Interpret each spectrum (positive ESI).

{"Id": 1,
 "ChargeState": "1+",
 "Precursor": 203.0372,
 "peaks": [[101.0597, 4, "C5H9O2+"], [109.0284, 4, "C6H5O2+ (loss of C2H6O2S)"], [111.0440, 6, "C6H7O2+ (loss of C2H4O2S)"], [125.0056, 16, "C6H5OS+ (loss of C2H6O3)"], [126.0311, 8], [129.0545, 4], [140.0467, 10], [141.0546, 49, "C7H9O3+ (loss of CH2OS)"], [153.0005, 19, "C7H5O2S+ (loss of CH6O2)"], [155.0815, 7], [157.0318, 4], [170.0032, 18, "C7H6O3S+•"], [185.0267, 100, "C8H9O3S+ (loss of H2O)"], [186.0345, 11, "C8H10O3S+•"], [188.0137, 3], [203.0371, 80, "C8H11O4S+ (precursor)"]]}
Assignment: Likely formula C8H10O4S ([M+H]+, ion C8H11O4S+). Estimated probability 0.95. Retention 60 s.

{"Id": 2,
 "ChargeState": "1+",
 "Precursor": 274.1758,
 "peaks": [[86.0602, 11, "C4H8NO+"], [86.0966, 39, "C5H12N+"], [88.0216, 9], [115.0867, 100, "C5H11N2O+"], [129.1022, 3], [132.1019, 55, "C6H14NO2+"], [134.0270, 13], [143.0816, 70, "C6H11N2O2+"], [157.0975, 3], [157.1335, 5, "C8H17N2O+"], [175.1072, 4, "C7H15N2O3+ (loss of C5H9NO)"], [203.1391, 26, "C9H19N2O3+ (loss of C3H5NO)"]]}
Assignment: Likely formula C12H23N3O4 ([M+H]+, ion C12H24N3O4+). Estimated probability 0.99. Retention 60 s.
Candidates for C12H23N3O4 [M+H]+, with the chance of each: Ala-Ala-Leu, CC(C)CC(NC(=O)C(C)NC(=O)C(C)N)C(=O)O (19%); Ala-Ala-Ile, CCC(C)C(NC(=O)C(C)NC(=O)C(C)N)C(=O)O (14%); not listed (67%)

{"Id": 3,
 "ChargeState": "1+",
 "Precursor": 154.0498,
 "peaks": [[81.0337, 4], [109.0285, 13, "C6H5O2+ (loss of CH3NO)"], [111.0441, 23, "C6H7O2+ (loss of HNCO)"], [137.0234, 100, "C7H5O3+ (loss of NH3)"], [154.0499, 70, "C7H8NO3+ (precursor)"]]}
Assignment: Composition C7H8NO3+; not identified further. Likely class: Benzene and substituted derivatives. Estimated probability 1.00. Retention 60 s.

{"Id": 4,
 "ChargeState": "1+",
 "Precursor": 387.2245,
 "peaks": [[86.0966, 5, "C5H12N+"], [118.0861, 9, "C5H12NO2+"], [128.0709, 6, "C6H10NO2+"], [153.1022, 4], [154.0863, 75, "C8H12NO2+"], [171.1129, 51, "C8H15N2O2+"], [172.0969, 100, "C8H14NO3+"], [173.0920, 4, "C7H13N2O3+"], [187.1077, 19, "C8H15N2O3+"], [225.1236, 19, "C11H17N2O3+"], [241.1656, 10, "C11H21N4O2+"], [242.1500, 47, "C11H20N3O3+"], [243.1339, 50, "C11H19N2O4+"], [260.1602, 6, "C11H22N3O4+"], [270.1916, 9], [341.2177, 4], [342.2019, 9, "C16H28N3O5+ (loss of CH3NO)"], [352.1866, 5, "C17H26N3O5+ (loss of H2O + NH3)"], [359.2288, 28, "C16H31N4O5+ (loss of CO)"], [369.2132, 34, "C17H29N4O5+ (loss of H2O)"], [370.1983, 8, "C17H28N3O6+ (loss of NH3)"], [387.2237, 18, "C17H31N4O6+ (precursor)"]]}
Assignment: Likely formula C17H30N4O6 ([M+H]+, ion C17H31N4O6+). Estimated probability 0.87. Retention 61 s.

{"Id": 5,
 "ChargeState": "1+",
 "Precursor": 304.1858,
 "peaks": [[83.0606, 8, "C4H7N2+"], [86.0966, 23, "C5H12N+"], [100.0757, 29, "C5H10NO+"], [101.0710, 10, "C4H9N2O+"], [110.0601, 9, "C6H8NO+"], [127.0866, 14, "C6H11N2O+"], [132.1020, 24, "C6H14NO2+"], [145.0972, 100, "C6H13N2O2+"], [155.0815, 4, "C7H11N2O2+"], [173.0922, 76, "C7H13N2O3+"], [187.1445, 3], [197.1284, 6, "C10H17N2O2+"], [203.1391, 8, "C9H19N2O3+"], [215.1395, 4], [233.1497, 14, "C10H21N2O4+ (loss of C3H5NO)"], [243.1343, 6, "C11H19N2O4+ (loss of C2H7NO)"], [286.1754, 7, "C13H24N3O4+ (loss of H2O)"]]}
Assignment: Likely formula C13H25N3O5 ([M+H]+, ion C13H26N3O5+). Likely class: Polypeptides. Estimated probability 0.99. Retention 63 s.
Candidates for C13H25N3O5 [M+H]+, with the chance of each: Ala-Thr-Leu, CC(C)CC(NC(=O)C(NC(=O)C(C)N)C(C)O)C(=O)O (11%); Thr-Ala-Leu, CC(C)CC(NC(=O)C(C)NC(=O)C(N)C(C)O)C(=O)O (6%); Ala-Thr-Ile, CCC(C)C(NC(=O)C(NC(=O)C(C)N)C(C)O)C(=O)O (4%); not listed (79%)

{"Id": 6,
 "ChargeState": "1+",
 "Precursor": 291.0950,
 "peaks": [[86.0601, 4, "C4H8NO+"], [86.0966, 2, "C5H12N+"], [95.0605, 2, "C5H7N2+"], [113.0209, 2, "C3H6NaO3+"], [132.0656, 9, "C5H10NO3+"], [132.1018, 1, "C6H14NO2+"], [159.0529, 15, "C7H8N2NaO+"], [159.0765, 1], [171.0531, 4, "C8H8N2NaO+"], [201.0634, 35, "C9H10N2NaO2+ (loss of C3H6O3)"], [231.0743, 3, "C10H12N2NaO3+ (loss of C2H4O2)"], [245.1492, 5], [255.0743, 7], [273.0826, 3], [291.0947, 100, "C12H16N2NaO5+ (precursor)"]]}
Assignment: Likely formula C12H16N2O5 ([M+Na]+, ion C12H16N2NaO5+). Estimated probability 0.94. Retention 63 s.

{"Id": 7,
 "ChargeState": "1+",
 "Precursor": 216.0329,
 "peaks": [[85.0108, 9, "C4H5S+"], [88.0395, 5, "C3H6NO2+"], [138.9845, 3], [142.0865, 6], [144.1020, 4], [157.0263, 4], [180.9955, 67, "C8H5O3S+ (loss of H2O + NH3)"], [199.0061, 100, "C8H7O4S+ (loss of NH3)"], [216.0328, 4, "C8H10NO4S+ (precursor)"]]}
Assignment: Tentative composition C8H10NO4S+. Estimated probability 0.79. Retention 64 s.

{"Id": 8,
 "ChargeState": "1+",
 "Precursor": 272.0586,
 "peaks": [[116.0706, 3], [161.0056, 6, "C9H5OS+"], [170.0035, 9], [171.0110, 10, "C7H7O3S+"], [179.0162, 77, "C9H7O2S+ (loss of C2H7NO3)"], [185.0268, 77, "C8H9O3S+ (loss of C3H5NO2)"], [196.0190, 100, "C9H8O3S+•"], [204.9954, 4], [211.0426, 17, "C10H11O3S+ (loss of CH3NO2)"], [223.0063, 39, "C10H7O4S+ (loss of CH7NO)"], [226.0543, 6, "C10H12NO3S+ (loss of CH2O2)"], [237.0218, 21, "C11H9O4S+ (loss of H2O + NH3)"], [255.0323, 16, "C11H11O5S+ (loss of NH3)"], [272.0586, 40, "C11H14NO5S+ (precursor)"]]}
Assignment: Tentative composition C11H14NO5S+. Estimated probability 0.64. Retention 64 s.

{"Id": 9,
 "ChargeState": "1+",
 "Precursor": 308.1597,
 "peaks": [[120.0808, 100, "C8H10N+"], [191.1180, 62, "C11H15N2O+"], [219.1131, 16, "C12H15N2O2+ (loss of C3H7NO2)"], [237.1234, 9, "C12H17N2O3+ (loss of C3H5NO)"]]}
Assignment: Likely formula C15H21N3O4 ([M+H]+, ion C15H22N3O4+). Likely class: Polypeptides. Estimated probability 0.99. Retention 65 s.
Candidates for C15H21N3O4 [M+H]+, with the chance of each: Phe-Ala-Ala, CC(NC(=O)C(C)NC(=O)C(N)Cc1ccccc1)C(=O)O (45%); H-Ala-Phe-Ala-OH, CC(N)C(=O)NC(Cc1ccccc1)C(=O)NC(C)C(=O)O (4%); not listed (51%)

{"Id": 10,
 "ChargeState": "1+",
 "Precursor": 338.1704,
 "peaks": [[84.0446, 3], [101.0711, 13, "C4H9N2O+"], [120.0808, 84, "C8H10N+"], [129.1024, 45, "C6H13N2O+"], [136.0758, 15, "C8H10NO+"], [157.0976, 11, "C7H13N2O2+"], [158.0967, 5, "C11H12N+"], [165.0551, 13, "C9H9O3+"], [173.0925, 7, "C7H13N2O3+"], [176.1070, 9, "C11H14NO+"], [177.1023, 7, "C10H13N2O+"], [180.0770, 10, "C8H10N3O2+"], [182.0814, 22, "C9H12NO3+"], [191.1180, 17, "C11H15N2O+"], [219.1131, 12, "C12H15N2O2+"], [221.1288, 100, "C12H17N2O2+"], [237.1231, 8, "C12H17N2O3+"], [249.1237, 19, "C13H17N2O3+ (loss of C3H7NO2)"], [320.1602, 4, "C16H22N3O4+ (loss of H2O)"], [338.1669, 4]]}
Assignment: Likely formula C16H23N3O5 ([M+H]+, ion C16H24N3O5+). Estimated probability 0.97. Retention 66 s.

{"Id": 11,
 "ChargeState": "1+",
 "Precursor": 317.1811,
 "peaks": [[86.0966, 43, "C5H12N+"], [101.0711, 55, "C4H9N2O+"], [129.0659, 42, "C5H9N2O2+"], [132.1019, 51, "C6H14NO2+"], [141.0659, 9, "C6H9N2O2+"], [143.1180, 56, "C7H15N2O+"], [171.1128, 10, "C8H15N2O2+"], [186.0867, 12, "C7H12N3O3+"], [189.1234, 100, "C8H17N2O3+"], [249.0619, 5], [270.1449, 12, "C12H20N3O4+ (loss of CH5NO)"], [299.1698, 21], [317.1826, 4, "C13H25N4O5+ (precursor)"]]}
Assignment: Likely formula C13H24N4O5 ([M+H]+, ion C13H25N4O5+). Likely class: Polypeptides. Estimated probability 0.96. Retention 66 s.

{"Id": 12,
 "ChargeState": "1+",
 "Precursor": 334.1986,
 "peaks": [[84.0445, 8, "C4H6NO+"], [86.0966, 35, "C5H12N+"], [104.0530, 12], [112.0757, 17, "C6H10NO+"], [113.0710, 4, "C5H9N2O+"], [124.1122, 5, "C8H14N+"], [130.0863, 100, "C6H12NO2+"], [132.1019, 17, "C6H14NO2+"], [157.0974, 37, "C7H13N2O2+"], [159.0767, 10, "C6H11N2O3+"], [169.1337, 26, "C9H17N2O+"], [175.1078, 91, "C7H15N2O3+"], [185.0920, 15, "C8H13N2O3+"], [187.1446, 5, "C9H19N2O2+"], [203.1026, 86, "C8H15N2O4+"], [215.1390, 8, "C10H19N2O3+"], [217.1370, 19], [221.0955, 8], [233.1496, 26, "C10H21N2O4+"], [245.1318, 7], [272.1602, 40, "C12H22N3O4+ (loss of C2H6O2)"], [316.1873, 9, "C14H26N3O5+ (loss of H2O)"]]}
Assignment: Likely formula C14H27N3O6 ([M+H]+, ion C14H28N3O6+). Estimated probability 0.99. Retention 67 s.

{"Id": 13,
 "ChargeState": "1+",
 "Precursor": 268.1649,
 "peaks": [[84.0809, 5, "C5H10N+"], [125.0710, 8, "C6H9N2O+"], [126.0913, 4, "C7H12NO+"], [136.0617, 5], [181.1334, 3], [209.1286, 100, "C11H17N2O2+ (loss of C2H5NO)"], [226.1552, 37, "C11H20N3O2+ (loss of C2H2O)"], [268.1654, 62, "C13H22N3O3+ (precursor)"]]}
Assignment: Likely formula C13H21N3O3 ([M+H]+, ion C13H22N3O3+). Likely class: Carboxylic acids and derivatives. Estimated probability 0.95. Retention 67 s.
Candidates for C13H21N3O3 [M+H]+, with the chance of each: CC(=O)NCCCCC1NC(=O)C2CCCN2C1=O (in silico) (21%); not listed (79%)

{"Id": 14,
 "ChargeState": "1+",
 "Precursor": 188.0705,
 "peaks": [[84.0444, 6, "C4H6NO+"], [84.0810, 5], [86.0600, 7], [88.0394, 100, "C3H6NO2+"], [102.0551, 26], [107.0855, 5], [114.0546, 4], [118.0652, 18, "C8H8N+ (loss of C3H2O2)"], [120.0656, 69], [132.0653, 8], [142.1226, 5], [142.1592, 30], [144.0807, 16, "C10H10N+ (loss of CO2)"], [146.0601, 90, "C9H8NO+ (loss of C2H2O)"], [153.0909, 4], [170.0600, 6, "C11H8NO+ (loss of H2O)"], [188.0699, 51, "C11H10NO2+ (precursor)"]]}
Assignment: Composition C11H10NO2+; not identified further. Estimated probability 0.96. Retention 68 s.

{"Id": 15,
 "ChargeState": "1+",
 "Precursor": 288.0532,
 "peaks": [[84.0446, 7, "C4H6NO+"], [86.0602, 5, "C4H8NO+"], [88.0394, 8, "C3H6NO2+"], [116.0165, 6, "C4H6NOS+"], [120.0114, 3], [120.9955, 6, "C3H5O3S+"], [126.0914, 4], [130.0499, 25, "C5H8NO3+"], [143.1180, 6], [156.9956, 98, "C6H5O3S+"], [162.0220, 100, "C5H8NO3S+"], [165.0005, 8, "C8H5O2S+"], [171.1128, 5], [183.0111, 28, "C8H7O3S+"], [211.0061, 4], [229.0168, 4, "C9H9O5S+ (loss of C2H5NO)"], [246.0431, 13, "C9H12NO5S+ (loss of C2H2O)"]]}
Assignment: Likely formula C11H13NO6S ([M+H]+, ion C11H14NO6S+). Likely class: Carboxylic acids and derivatives. Estimated probability 1.00. Retention 68 s.

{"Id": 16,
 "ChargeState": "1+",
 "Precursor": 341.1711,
 "peaks": [[160.0996, 3], [189.1023, 33, "C11H13N2O+"], [207.1129, 3, "C11H15N2O2+"], [323.1600, 62, "C16H23N2O5+ (loss of H2O)"], [341.1711, 100, "C16H25N2O6+ (precursor)"]]}
Assignment: Tentative composition C16H25N2O6+. Estimated probability 0.69. Retention 69 s.

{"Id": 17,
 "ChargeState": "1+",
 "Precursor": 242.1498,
 "peaks": [[84.0445, 27, "C4H6NO+"], [86.0966, 72, "C5H12N+"], [129.0659, 12, "C5H9N2O2+"], [141.0659, 10, "C6H9N2O2+"], [197.1285, 86, "C10H17N2O2+ (loss of CH3NO)"], [225.1236, 100, "C11H17N2O3+ (loss of NH3)"], [242.1503, 4, "C11H20N3O3+ (precursor)"]]}
Assignment: Composition C11H20N3O3+; not identified further. Likely class: Carboxylic acids and derivatives. Estimated probability 1.00. Retention 69 s.

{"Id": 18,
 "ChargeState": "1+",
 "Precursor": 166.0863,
 "peaks": [[105.0699, 39, "C8H9+ (loss of CH3NO2)"], [130.0652, 15, "C9H8N+ (loss of 2 H2O)"], [131.0492, 24, "C9H7O+ (loss of H2O + NH3)"], [148.0757, 100, "C9H10NO+ (loss of H2O)"], [166.0863, 15, "C9H12NO2+ (precursor)"]]}
Assignment: Likely formula C9H11NO2 ([M+H]+, ion C9H12NO2+). Estimated probability 0.91. Retention 69 s.
Candidates for C9H11NO2 [M+H]+, with the chance of each: 2-(Ethylamino)benzoic acid, CCNc1ccccc1C(=O)O (19%); 2-(Dimethylamino)benzoic acid, CN(C)c1ccccc1C(=O)O (6%); not listed (75%)

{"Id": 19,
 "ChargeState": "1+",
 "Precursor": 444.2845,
 "peaks": [[86.0965, 68, "C5H12N+"], [130.0499, 18, "C5H8NO3+"], [147.0764, 44, "C5H11N2O3+"], [154.0861, 3], [184.0606, 4], [185.1652, 5, "C10H21N2O+"], [199.1807, 41, "C11H23N2O+"], [199.9288, 3], [201.0872, 22, "C8H13N2O4+"], [213.1592, 3], [216.0978, 3], [218.1140, 100, "C8H16N3O4+"], [227.1757, 26, "C12H23N2O2+"], [232.1291, 3], [298.2116, 5, "C15H28N3O3+"], [416.0456, 3], [444.2839, 5, "C20H38N5O6+ (precursor)"]]}
Assignment: Likely formula C20H37N5O6 ([M+H]+, ion C20H38N5O6+). Estimated probability 0.98. Retention 71 s.

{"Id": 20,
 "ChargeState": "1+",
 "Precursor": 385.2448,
 "peaks": [[86.0966, 12, "C5H12N+"], [173.0922, 100, "C7H13N2O3+"], [185.1649, 11, "C10H21N2O+"]]}
Assignment: Likely formula C18H32N4O5 ([M+H]+, ion C18H33N4O5+). Estimated probability 0.97. Retention 71 s.
Candidates for C18H32N4O5 [M+H]+, with the chance of each: CC(C)CC(NC(=O)C(N)C(C)C)C(=O)N1CCCC1C(=O)NCC(=O)O (27%); CCC(C)C(NC(=O)C(N)C(C)C)C(=O)N1CCCC1C(=O)NCC(=O)O (in silico) (8%); CC(C)CC(N)C(=O)NC(C(=O)N1CCCC1C(=O)NCC(=O)O)C(C)C (in silico) (3%); CCC(C)C(N)C(=O)NC(C(=O)N1CCCC1C(=O)NCC(=O)O)C(C)C (in silico) (3%); not listed (59%)

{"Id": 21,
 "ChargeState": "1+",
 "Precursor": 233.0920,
 "peaks": [[86.0965, 5], [113.9637, 10], [132.1021, 7], [141.9588, 19], [159.9693, 18], [170.0602, 17, "C11H8NO+ (loss of CH5NO2)"], [198.0551, 100, "C12H8NO2+ (loss of H2O + NH3)"], [216.0659, 35, "C12H10NO3+ (loss of NH3)"]]}
Assignment: Composition C12H13N2O3+; not identified further. This ion alone may not settle the call. Estimated probability 0.97. Retention 74 s.

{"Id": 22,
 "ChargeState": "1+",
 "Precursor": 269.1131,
 "peaks": [[120.0444, 8, "C7H6NO+"], [144.0448, 4], [162.0551, 6, "C9H8NO2+"], [170.0600, 6, "C11H8NO+ (loss of CH9NO4)"], [198.0551, 100, "C12H8NO2+ (loss of H9NO3)"], [210.1322, 3], [215.0818, 27, "C12H11N2O2+ (loss of 3 H2O)"], [216.0659, 52, "C12H10NO3+ (loss of 2 H2O + NH3)"], [233.0921, 18, "C12H13N2O3+ (loss of 2 H2O)"], [234.0763, 8, "C12H12NO4+ (loss of H2O + NH3)"]]}
Assignment: Likely formula C12H16N2O5 ([M+H]+, ion C12H17N2O5+). Estimated probability 0.97. Retention 77 s.
Candidates for C12H16N2O5 [M+H]+, with the chance of each: NC(=O)c1ccccc1NC1OCC(O)C(O)C1O (in silico) (10%); not listed (90%)

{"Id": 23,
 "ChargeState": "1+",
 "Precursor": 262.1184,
 "peaks": [[91.0543, 11], [130.0652, 17, "C9H8N+"], [132.0808, 7, "C9H10N+"], [144.0808, 20, "C10H10N+"], [157.0761, 5], [158.0603, 3], [159.0918, 22, "C10H11N2+"], [170.0602, 10, "C11H8NO+ (loss of C2H8N2O2)"], [175.0868, 20], [193.0457, 4], [203.0815, 53, "C11H11N2O2+ (loss of C2H5NO)"], [245.0921, 100, "C13H13N2O3+ (loss of NH3)"]]}
Assignment: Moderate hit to Trp-gly, NC(Cc1c[nH]c2ccccc12)C(O)=NCC(=O)O; C13H15N3O3 as [M+H]+. The formula is firmer than the structure. Belongs to Organic acids and derivatives > Carboxylic acids and derivatives. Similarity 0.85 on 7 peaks. Retention 77 s.

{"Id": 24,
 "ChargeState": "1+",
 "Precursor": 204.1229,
 "peaks": [[84.0446, 100, "C4H6NO+"], [90.0550, 14, "C3H8NO2+"], [102.0550, 58, "C4H8NO2+"], [114.0549, 4, "C5H8NO2+ (loss of C4H10O2)"], [130.0499, 79, "C5H8NO3+ (loss of C4H10O)"], [133.1013, 4], [139.9825, 4], [148.0605, 4, "C5H10NO4+ (loss of C4H8)"], [151.1122, 5], [186.1125, 67, "C9H16NO3+ (loss of H2O)"], [204.1232, 22, "C9H18NO4+ (precursor)"]]}
Assignment: Composition C9H18NO4+; not identified further. Likely class: Carboxylic acids and derivatives. Estimated probability 1.00. Retention 78 s.

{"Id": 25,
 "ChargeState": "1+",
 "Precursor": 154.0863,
 "peaks": [[81.0701, 8, "C6H9+ (loss of C2H3NO2)"], [82.0654, 7, "C5H8N+ (loss of C3H4O2)"], [91.0544, 12, "C7H7+ (loss of CH5NO2)"], [93.0575, 4], [93.0701, 3], [108.0809, 100, "C7H10N+ (loss of CH2O2)"], [123.0679, 6], [124.0758, 64, "C7H10NO+ (loss of CH2O)"], [136.0396, 6], [136.0758, 37, "C8H10NO+ (loss of H2O)"], [137.0234, 4], [154.0864, 66, "C8H12NO2+ (precursor)"]]}
Assignment: Composition C8H12NO2+; not identified further. Estimated probability 0.99. Retention 79 s.

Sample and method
Organism or sample type: Amycolatopsis
Mass spectrometer: Q-Exactive
Preparation in this study: Cell culture extracts analysed by LC-MS/MS on a Q-Exactive instrument.
Study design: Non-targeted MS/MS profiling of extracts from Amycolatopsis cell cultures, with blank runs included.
Material: cell culture extract
Method: Q-Exactive LC-MS/MS
Title: Amycolatopsis Extracts
Repository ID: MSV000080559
